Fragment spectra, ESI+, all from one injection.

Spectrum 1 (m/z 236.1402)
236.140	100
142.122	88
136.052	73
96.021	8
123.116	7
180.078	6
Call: Not annotated. RT = 813 s

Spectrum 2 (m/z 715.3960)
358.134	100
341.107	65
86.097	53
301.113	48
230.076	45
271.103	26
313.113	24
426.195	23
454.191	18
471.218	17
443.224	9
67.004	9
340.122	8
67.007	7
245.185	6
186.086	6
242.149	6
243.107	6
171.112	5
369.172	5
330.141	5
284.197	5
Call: No annotation. RT = 693 s

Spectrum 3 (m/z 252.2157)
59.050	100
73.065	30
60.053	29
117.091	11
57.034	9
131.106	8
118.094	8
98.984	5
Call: Likely formula C12H26O4 ([M+NH4]+, ion C12H30NO4+). RT = 648 s.
Peaks: 131.106: C7H15O2+; 117.091: C6H13O2+; 73.065: C4H9O+; 59.050: C3H7O+; 57.034: C3H5O+

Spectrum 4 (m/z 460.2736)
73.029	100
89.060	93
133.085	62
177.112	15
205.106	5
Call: Likely formula C19H38O11 ([M+NH4]+, ion C19H42NO11+). RT = 640 s.
Chance of each structure for C19H38O11 [M+NH4]+: O=COCCOCCOCCOCCOCCOCCOCCOCCOCCO (in silico) 0.21; other 0.79
Peaks: 205.106: C9H17O5+; 177.112: C8H17O4+; 133.085: C6H13O3+; 89.060: C4H9O2+; 73.029: C3H5O2+

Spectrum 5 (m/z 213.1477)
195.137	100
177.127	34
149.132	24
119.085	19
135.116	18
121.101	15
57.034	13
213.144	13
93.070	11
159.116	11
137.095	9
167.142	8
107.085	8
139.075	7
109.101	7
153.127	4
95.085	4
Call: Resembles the [M+H]+ spectrum of Loliolide (CC1(C)CC(O)CC2(C)OC(=O)C=C12, m/z 197.1172); the precursor differs by +CH4. (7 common, 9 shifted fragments) So [M+H]+ of C12H20O3. Treat the relationship as a lead only. RT = 874 s.
Peaks: 195.137: C12H19O2+ loss of H2O; 177.127: C12H17O+ loss of 2 H2O; 167.142: C11H19O+ loss of CH2O2; 159.116: C12H15+ loss of 3 H2O; 153.127: C10H17O+ loss of C2H4O2; 149.132: C11H17+ loss of CH2O2 + H2O; 139.075: C8H11O2+ loss of C4H10O; 137.095: C9H13O+ loss of C3H8O2; 135.116: C10H15+ loss of C2H6O3; 121.101: C9H13+ loss of C3H8O3; 119.085: C9H11+ loss of C3H10O3; 109.101: C8H13+; 107.085: C8H11+; 95.085: C7H11+; 93.070: C7H9+

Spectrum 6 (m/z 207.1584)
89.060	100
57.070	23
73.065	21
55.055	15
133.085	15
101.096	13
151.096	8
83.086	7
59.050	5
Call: Best structure, with high confidence: Triethylene glycol monobutyl ether, CCCCOCCOCCOCCO (C10H22O4, [M+H]+). Likely class: Organooxygen compounds. RT = 700 s.
Chance of each structure for C10H22O4 [M+H]+: Triethylene glycol monobutyl ether, CCCCOCCOCCOCCO 0.90; other 0.10
Peaks: 151.096: C6H15O4+ loss of C4H8; 133.085: C6H13O3+ loss of C4H10O; 101.096: C6H13O+; 89.060: C4H9O2+; 83.086: C6H11+; 73.065: C4H9O+; 59.050: C3H7O+; 57.070: C4H9+; 55.055: C4H7+

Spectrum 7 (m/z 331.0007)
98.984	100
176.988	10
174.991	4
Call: Unknown. RT = 812 s

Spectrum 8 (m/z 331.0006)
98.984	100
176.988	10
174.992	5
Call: No annotation. RT = 742 s

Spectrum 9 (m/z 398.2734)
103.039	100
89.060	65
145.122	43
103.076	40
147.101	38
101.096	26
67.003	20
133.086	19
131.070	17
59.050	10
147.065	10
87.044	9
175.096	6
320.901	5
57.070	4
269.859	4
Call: Likely formula C18H36O8 ([M+NH4]+, ion C18H40NO8+). Likely class: Carboxylic acids and derivatives. RT = 770 s.
Peaks: 175.096: C8H15O4+; 147.101: C7H15O3+; 147.065: C6H11O4+; 145.122: C8H17O2+; 133.086: C6H13O3+; 131.070: C6H11O3+; 103.076: C5H11O2+; 103.039: C4H7O3+; 101.096: C6H13O+; 89.060: C4H9O2+; 87.044: C4H7O2+; 67.003: H3O4+; 59.050: C3H7O+; 57.070: C4H9+

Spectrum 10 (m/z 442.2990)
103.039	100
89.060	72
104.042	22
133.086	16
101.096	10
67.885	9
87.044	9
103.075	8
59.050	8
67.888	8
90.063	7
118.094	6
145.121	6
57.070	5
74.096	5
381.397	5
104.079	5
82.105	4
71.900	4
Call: Likely formula C20H40O9 ([M+NH4]+, ion C20H44NO9+). Likely class: Carboxylic acids and derivatives. RT = 790 s.
Peaks: 133.086: C6H13O3+; 103.075: C5H11O2+; 103.039: C4H7O3+; 101.096: C6H13O+; 89.060: C4H9O2+; 87.044: C4H7O2+; 59.050: C3H7O+; 57.070: C4H9+

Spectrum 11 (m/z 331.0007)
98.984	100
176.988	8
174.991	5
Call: Not annotated. RT = 769 s

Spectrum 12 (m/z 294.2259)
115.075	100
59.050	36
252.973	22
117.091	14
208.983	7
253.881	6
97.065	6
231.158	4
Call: Likely formula C14H28O5 ([M+NH4]+, ion C14H32NO5+). RT = 641 s.
Peaks: 231.158: C12H23O4+ loss of C2H9NO; 117.091: C6H13O2+; 115.075: C6H11O2+; 97.065: C6H9O+; 59.050: C3H7O+

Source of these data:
Species: Olleya algicola
Acquired on: Q Exactive Plus
Preparation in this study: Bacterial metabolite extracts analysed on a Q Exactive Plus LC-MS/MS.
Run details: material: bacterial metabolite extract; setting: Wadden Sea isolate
Dataset: microbeMASST submission MPI Bremen
MassIVE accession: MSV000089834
